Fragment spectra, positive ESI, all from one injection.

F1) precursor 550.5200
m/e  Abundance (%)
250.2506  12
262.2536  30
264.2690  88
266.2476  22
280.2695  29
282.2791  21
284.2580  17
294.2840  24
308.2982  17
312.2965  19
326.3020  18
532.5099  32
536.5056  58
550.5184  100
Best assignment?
Cer 35:2;O2, C35H67NO3, [M+H]+; ceramide by its class-specific fragments. Sum composition; the individual chains are not resolved. Observed at 550 s.

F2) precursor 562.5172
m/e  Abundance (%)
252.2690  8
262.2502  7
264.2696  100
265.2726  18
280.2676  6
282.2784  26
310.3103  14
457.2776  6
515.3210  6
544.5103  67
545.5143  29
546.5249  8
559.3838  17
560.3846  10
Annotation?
Likely formula C36H67NO3 ([M+H]+, ion C36H68NO3+). Likely class: Sphingolipids. Estimated probability 0.97. Observed at 571 s.

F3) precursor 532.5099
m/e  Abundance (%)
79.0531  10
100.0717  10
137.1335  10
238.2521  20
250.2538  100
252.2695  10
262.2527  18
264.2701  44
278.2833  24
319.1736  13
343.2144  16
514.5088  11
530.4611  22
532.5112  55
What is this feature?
Best ion formula, uncertain: C35H66NO2+. Estimated probability 0.90. Observed at 579 s.

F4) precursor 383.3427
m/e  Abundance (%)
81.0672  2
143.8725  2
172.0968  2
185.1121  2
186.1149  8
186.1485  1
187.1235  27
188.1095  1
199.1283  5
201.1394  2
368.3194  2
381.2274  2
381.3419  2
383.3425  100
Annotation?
Ion formula C26H43N2+; adduct and structure open. Estimated probability 0.91. Observed at 588 s.

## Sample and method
Sample origin: Homo sapiens
MS platform: maXis
Study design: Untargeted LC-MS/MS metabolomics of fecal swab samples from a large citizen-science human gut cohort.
Material: feces
Extract: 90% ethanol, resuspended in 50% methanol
Clinical group: healthy
Data set: AmericanGut3K dataset
